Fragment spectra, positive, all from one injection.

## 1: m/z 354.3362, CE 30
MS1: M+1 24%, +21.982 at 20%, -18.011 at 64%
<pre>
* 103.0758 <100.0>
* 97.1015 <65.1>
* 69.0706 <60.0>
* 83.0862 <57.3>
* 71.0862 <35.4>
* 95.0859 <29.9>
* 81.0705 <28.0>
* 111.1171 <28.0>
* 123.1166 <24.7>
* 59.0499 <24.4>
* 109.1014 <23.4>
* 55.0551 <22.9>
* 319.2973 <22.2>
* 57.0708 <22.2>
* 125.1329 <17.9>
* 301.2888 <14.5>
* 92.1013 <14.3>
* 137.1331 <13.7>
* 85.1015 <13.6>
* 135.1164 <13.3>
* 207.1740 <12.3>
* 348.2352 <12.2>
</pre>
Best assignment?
Composition C22H44NO2+; not identified further. tR 2.1 min.
Assigned peaks: 55.0551: C4H7+; 57.0708: C4H9+; 59.0499: C3H7O+; 69.0706: C5H9+; 71.0862: C5H11+; 81.0705: C6H9+; 83.0862: C6H11+; 85.1015: C6H13+; 95.0859: C7H11+; 97.1015: C7H13+; 103.0758: C5H11O2+; 109.1014: C8H13+; 111.1171: C8H15+; 123.1166: C9H15+; 125.1329: C9H17+; 135.1164: C10H15+; 137.1331: C10H17+; 301.2888: C22H37+ (2 H2O + NH3 lost)

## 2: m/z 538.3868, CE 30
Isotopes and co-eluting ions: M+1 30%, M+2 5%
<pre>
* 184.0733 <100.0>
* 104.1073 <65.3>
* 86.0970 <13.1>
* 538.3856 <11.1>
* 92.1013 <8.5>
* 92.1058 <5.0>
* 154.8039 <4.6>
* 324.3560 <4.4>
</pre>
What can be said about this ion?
LPC 19:0, C27H56NO7P, [M+H]+; lysophosphatidylcholine by its class-specific fragments. tR 2.1 min.
Assigned peaks: 86.0970: C5H12N+; 104.1073: C5H14NO+; 184.0733: C5H15NO4P+; 538.3856: C27H57NO7P+ precursor

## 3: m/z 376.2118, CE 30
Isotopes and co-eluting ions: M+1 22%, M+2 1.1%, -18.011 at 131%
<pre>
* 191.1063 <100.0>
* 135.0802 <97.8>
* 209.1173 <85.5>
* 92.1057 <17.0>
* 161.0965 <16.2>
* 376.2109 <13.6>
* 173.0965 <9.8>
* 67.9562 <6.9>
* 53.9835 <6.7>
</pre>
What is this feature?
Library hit: Bisphenol A (2,3-dihydroxypropyl) glycidyl ether; C21H26O5; [M+NH4]+; CC(C)(c1ccc(OCC(O)CO)cc1)c1ccc(OCC2CO2)cc1. tR 2.1 min.
Assigned peaks: 135.0802: C9H11O+; 161.0965: C11H13O+; 173.0965: C12H13O+; 191.1063: C12H15O2+ (*C(C)(C)c1ccc(OCC2CO2)cc1); 209.1173: C12H17O3+ (*C(C)(C)c1ccc(OCC(O)CO)cc1); 376.2109: C21H30NO5+ precursor

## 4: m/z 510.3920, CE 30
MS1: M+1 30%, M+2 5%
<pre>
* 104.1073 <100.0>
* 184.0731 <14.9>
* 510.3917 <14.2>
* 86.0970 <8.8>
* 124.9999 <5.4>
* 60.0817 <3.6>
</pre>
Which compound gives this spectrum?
Lipid LPC O-18:0 (C26H56NO6P, [M+H]+), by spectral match. Compound class: ether lysophosphatidylcholine. tR 2.1 min.
Assigned peaks: 60.0817: C3H10N+; 86.0970: C5H12N+; 104.1073: C5H14NO+; 124.9999: C2H6O4P+; 184.0731: C5H15NO4P+; 510.3917: C26H57NO6P+ precursor

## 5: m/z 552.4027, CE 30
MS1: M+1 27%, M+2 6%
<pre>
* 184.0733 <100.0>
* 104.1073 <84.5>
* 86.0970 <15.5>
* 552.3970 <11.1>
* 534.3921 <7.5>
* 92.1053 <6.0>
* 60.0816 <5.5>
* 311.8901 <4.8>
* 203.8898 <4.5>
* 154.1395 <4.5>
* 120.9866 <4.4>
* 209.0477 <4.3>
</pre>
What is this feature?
Lipid: LPC 20:0 (C28H58NO7P, [M+H]+). tR 2.3 min.
Assigned peaks: 60.0816: C3H10N+; 86.0970: C5H12N+; 104.1073: C5H14NO+; 184.0733: C5H15NO4P+; 534.3921: C28H57NO6P+ (H2O lost)

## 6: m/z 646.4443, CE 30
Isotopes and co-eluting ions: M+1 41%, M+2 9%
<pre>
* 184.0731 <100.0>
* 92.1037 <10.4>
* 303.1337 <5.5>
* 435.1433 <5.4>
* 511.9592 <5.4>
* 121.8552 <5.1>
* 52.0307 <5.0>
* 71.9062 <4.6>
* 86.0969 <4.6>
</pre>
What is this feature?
phosphatidylcholine; PC 26:2; C34H64NO8P; [M+H]+. tR 2.3 min.
Assigned peaks: 86.0969: C5H12N+; 184.0731: C5H15NO4P+

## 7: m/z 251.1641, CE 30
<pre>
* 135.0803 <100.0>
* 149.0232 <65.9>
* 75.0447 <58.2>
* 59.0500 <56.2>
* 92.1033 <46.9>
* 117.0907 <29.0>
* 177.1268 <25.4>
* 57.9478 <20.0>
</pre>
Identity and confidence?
Composition C15H23O3+; not identified further. tR 2.3 min.
Assigned peaks: 59.0500: C3H7O+ (C12H16O2 lost); 75.0447: C3H7O2+ (C12H16O lost); 117.0907: C6H13O2+ (C9H10O lost); 135.0803: C9H11O+ (C6H12O2 lost)

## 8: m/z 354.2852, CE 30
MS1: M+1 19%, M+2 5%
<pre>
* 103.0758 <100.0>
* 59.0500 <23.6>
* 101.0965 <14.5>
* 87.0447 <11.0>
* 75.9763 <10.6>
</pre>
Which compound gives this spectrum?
Likely formula C17H36O6 ([M+NH4]+, ion C17H40NO6+). Class: Organooxygen compounds. tR 2.3 min.
Assigned peaks: 59.0500: C3H7O+; 87.0447: C4H7O2+; 101.0965: C6H13O+; 103.0758: C5H11O2+
Candidates for C17H36O6 [M+NH4]+, with the chance of each: CCCCOCCOCCOCOCCOCCOCCCC 0.27; none of these 0.73

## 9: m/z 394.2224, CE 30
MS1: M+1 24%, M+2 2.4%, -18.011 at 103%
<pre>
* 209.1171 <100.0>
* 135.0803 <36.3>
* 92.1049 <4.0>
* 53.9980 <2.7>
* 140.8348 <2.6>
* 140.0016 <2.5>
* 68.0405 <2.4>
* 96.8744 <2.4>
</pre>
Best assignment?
Bisphenol A bis(2,3-dihydroxypropyl) ether, CC(C)(c1ccc(OCC(O)CO)cc1)c1ccc(OCC(O)CO)cc1; C21H28O6, [M+NH4]+. No standard was run. Class: Benzene and substituted derivatives. tR 2.3 min.
Assigned peaks: 135.0803: C9H11O+; 209.1171: C12H17O3+ (*C(C)(C)c1ccc(OCC(O)CO)cc1)
Candidates for C21H28O6 [M+NH4]+, with the chance of each: Bisphenol A bis(2,3-dihydroxypropyl) ether, CC(C)(c1ccc(OCC(O)CO)cc1)c1ccc(OCC(O)CO)cc1 0.93; none of these 0.07

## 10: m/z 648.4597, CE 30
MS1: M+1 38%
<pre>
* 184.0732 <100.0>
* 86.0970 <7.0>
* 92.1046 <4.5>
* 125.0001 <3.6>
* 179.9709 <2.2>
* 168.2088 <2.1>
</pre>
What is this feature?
[M+H]+ of PC 26:1, C34H66NO8P (rule-based lipid annotation). tR 2.4 min.
Assigned peaks: 86.0970: C5H12N+; 184.0732: C5H15NO4P+

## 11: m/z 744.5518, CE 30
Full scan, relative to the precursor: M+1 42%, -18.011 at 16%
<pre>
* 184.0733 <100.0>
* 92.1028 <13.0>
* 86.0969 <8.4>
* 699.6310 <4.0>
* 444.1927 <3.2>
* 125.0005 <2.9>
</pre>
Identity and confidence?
Composition C41H79NO8P+; not identified further. Class: Glycerophospholipids. tR 2.4 min.
Assigned peaks: 86.0969: C5H12N+; 184.0733: C5H15NO4P+

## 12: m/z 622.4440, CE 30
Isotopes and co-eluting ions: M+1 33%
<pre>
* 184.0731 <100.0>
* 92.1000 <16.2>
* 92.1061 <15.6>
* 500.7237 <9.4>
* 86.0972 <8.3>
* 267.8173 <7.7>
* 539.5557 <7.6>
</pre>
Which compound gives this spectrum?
Lipid: PC 24:0 (C32H64NO8P, [M+H]+). Only the total of carbons and double bonds is known. tR 2.4 min.
Assigned peaks: 86.0972: C5H12N+; 184.0731: C5H15NO4P+

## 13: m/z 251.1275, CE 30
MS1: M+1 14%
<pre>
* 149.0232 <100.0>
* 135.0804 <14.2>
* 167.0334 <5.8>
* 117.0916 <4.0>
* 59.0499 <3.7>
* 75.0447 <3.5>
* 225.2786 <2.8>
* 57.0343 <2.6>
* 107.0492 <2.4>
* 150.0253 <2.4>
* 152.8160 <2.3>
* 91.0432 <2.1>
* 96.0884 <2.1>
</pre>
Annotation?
Likely formula C14H18O4 ([M+H]+, ion C14H19O4+). Class: Benzene and substituted derivatives. tR 2.4 min.
Assigned peaks: 135.0804: C9H11O+ (C5H8O3 lost); 149.0232: C8H5O3+ (C6H14O lost); 167.0334: C8H7O4+ (C6H12 lost)
Candidates for C14H18O4 [M+H]+, with the chance of each: Diisopropyl phthalate, CC(C)OC(=O)c1ccccc1C(=O)OC(C)C 0.17; Dipropyl phthalate, CCCOC(=O)c1ccccc1C(=O)OCCC 0.07; none of these 0.76

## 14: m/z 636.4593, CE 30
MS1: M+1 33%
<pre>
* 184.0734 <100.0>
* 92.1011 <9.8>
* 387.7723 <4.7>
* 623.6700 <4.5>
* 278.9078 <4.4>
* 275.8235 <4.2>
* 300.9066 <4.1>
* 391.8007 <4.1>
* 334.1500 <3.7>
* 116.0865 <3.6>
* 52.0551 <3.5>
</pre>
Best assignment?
PC 25:0, C33H66NO8P, [M+H]+; phosphatidylcholine by its class-specific fragments. Only the total of carbons and double bonds is known. tR 2.4 min.
Assigned peaks: 184.0734: C5H15NO4P+

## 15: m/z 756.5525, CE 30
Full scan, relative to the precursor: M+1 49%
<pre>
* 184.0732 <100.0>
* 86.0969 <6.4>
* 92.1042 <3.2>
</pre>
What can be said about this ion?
Level 3: PC 34:3 | C42H78NO8P | [M+H]+. Sum composition; the individual chains are not resolved. tR 2.5 min.
Assigned peaks: 86.0969: C5H12N+; 184.0732: C5H15NO4P+

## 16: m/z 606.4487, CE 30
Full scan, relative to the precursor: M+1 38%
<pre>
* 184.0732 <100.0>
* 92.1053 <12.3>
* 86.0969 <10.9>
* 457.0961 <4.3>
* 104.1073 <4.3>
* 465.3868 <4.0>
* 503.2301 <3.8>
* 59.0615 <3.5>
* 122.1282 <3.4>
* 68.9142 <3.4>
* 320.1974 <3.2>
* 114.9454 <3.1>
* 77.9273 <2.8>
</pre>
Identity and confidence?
Level 3: LPC 24:1 | C32H64NO7P | [M+H]+. Double-bond position and branching are not determined. tR 2.5 min.
Assigned peaks: 86.0969: C5H12N+; 104.1073: C5H14NO+; 184.0732: C5H15NO4P+

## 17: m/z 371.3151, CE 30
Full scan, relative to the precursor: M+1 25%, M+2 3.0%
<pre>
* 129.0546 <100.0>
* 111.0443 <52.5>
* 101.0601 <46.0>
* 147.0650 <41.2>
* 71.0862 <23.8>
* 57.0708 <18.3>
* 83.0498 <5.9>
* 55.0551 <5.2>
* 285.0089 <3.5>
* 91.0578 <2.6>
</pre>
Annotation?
Neutral formula C22H42O4 ([M+H]+); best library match Di(2-ethylhexyl) adipate, SMILES CCCCC(CC)COC(=O)CCCCC(=O)OCC(CC)CCCC. Stereochemistry is not determined. (Lipids and lipid-like molecules > Fatty Acyls). tR 2.5 min.
Assigned peaks: 55.0551: C4H7+; 57.0708: C4H9+ (*CCCC); 71.0862: C5H11+; 83.0498: C5H7O+; 101.0601: C5H9O2+; 111.0443: C6H7O2+; 129.0546: C6H9O3+; 147.0650: C6H11O4+

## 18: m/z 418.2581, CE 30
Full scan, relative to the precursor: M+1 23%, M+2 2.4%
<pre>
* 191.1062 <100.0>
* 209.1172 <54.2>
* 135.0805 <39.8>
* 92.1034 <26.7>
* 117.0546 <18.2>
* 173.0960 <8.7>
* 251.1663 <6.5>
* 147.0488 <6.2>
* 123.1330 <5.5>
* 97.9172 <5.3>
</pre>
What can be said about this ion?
Composition C24H36NO5+; not identified further. This ion alone may not settle the call. tR 2.5 min.
Assigned peaks: 117.0546: C5H9O3+; 135.0805: C9H11O+; 173.0960: C12H13O+; 191.1062: C12H15O2+; 209.1172: C12H17O3+

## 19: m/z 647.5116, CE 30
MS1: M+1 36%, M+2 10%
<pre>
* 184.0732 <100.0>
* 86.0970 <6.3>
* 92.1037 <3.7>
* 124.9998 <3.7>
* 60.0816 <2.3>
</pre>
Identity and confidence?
[M+H]+ of SM 30:1;O2, C35H71N2O6P (rule-based lipid annotation). Only the total of carbons and double bonds is known. tR 2.5 min.
Assigned peaks: 86.0970: C5H12N+; 184.0732: C5H15NO4P+

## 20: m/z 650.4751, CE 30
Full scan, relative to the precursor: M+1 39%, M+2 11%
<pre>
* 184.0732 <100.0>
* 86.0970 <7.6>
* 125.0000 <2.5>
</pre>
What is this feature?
phosphatidylcholine; PC 26:0; C34H68NO8P; [M+H]+. tR 2.5 min.
Assigned peaks: 86.0970: C5H12N+; 184.0732: C5H15NO4P+

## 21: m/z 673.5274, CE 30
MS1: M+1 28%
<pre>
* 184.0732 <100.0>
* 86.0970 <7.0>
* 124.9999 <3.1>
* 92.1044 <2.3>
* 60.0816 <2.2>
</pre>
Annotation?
Lipid: SM 32:2;O2 (C37H73N2O6P, [M+H]+). tR 2.6 min.
Assigned peaks: 86.0970: C5H12N+; 184.0732: C5H15NO4P+

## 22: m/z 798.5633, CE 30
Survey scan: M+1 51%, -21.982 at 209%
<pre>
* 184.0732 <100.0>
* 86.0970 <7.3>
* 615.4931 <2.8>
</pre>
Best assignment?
Lipid PC 36:4;O (C44H80NO9P, [M+H]+); chains and positions are not fixed. tR 2.6 min.
Assigned peaks: 86.0970: C5H12N+; 184.0732: C5H15NO4P+

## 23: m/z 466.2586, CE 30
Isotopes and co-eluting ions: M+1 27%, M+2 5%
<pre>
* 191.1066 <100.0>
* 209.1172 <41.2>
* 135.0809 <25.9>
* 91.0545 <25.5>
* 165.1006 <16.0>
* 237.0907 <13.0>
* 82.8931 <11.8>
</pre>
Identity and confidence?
Likely formula C28H32O5 ([M+NH4]+, ion C28H36NO5+). Class: Benzene and substituted derivatives. tR 2.6 min.
Assigned peaks: 91.0545: C7H7+; 135.0809: C9H11O+; 191.1066: C12H15O2+; 209.1172: C12H17O3+; 237.0907: C16H13O2+
Candidates for C28H32O5 [M+NH4]+, with the chance of each: CC(C)(c1ccc(OCC(O)COCc2ccccc2)cc1)c1ccc(OCC2CO2)cc1 (in silico) 0.19; none of these 0.81

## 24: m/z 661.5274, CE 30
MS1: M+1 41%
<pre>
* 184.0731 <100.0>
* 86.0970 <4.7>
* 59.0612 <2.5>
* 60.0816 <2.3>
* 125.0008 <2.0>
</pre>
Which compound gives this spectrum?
Level 3: SM 31:1;O2 | C36H73N2O6P | [M+H]+. Sum composition; the individual chains are not resolved. tR 2.6 min.
Assigned peaks: 86.0970: C5H12N+; 184.0731: C5H15NO4P+

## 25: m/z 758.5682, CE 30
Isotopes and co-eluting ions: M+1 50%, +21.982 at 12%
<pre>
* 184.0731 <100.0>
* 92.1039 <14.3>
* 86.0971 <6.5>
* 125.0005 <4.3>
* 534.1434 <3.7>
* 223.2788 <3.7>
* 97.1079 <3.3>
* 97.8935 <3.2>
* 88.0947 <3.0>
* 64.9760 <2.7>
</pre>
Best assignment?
Fragments are those of a phosphatidylcholine. Mass fits PC 34:2, C42H80NO8P, as [M+H]+. Only the total of carbons and double bonds is known. tR 2.6 min.
Assigned peaks: 86.0971: C5H12N+; 125.0005: C2H6O4P+; 184.0731: C5H15NO4P+

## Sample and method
Source: Homo sapiens
Instrument: Thermo Q Exactive Orbitrap
Extract: MeOH:MeCN:H2O (5:3:2)
Material: cultured CD34+-derived reticulocytes
Method: lipidomics, positive mode
Data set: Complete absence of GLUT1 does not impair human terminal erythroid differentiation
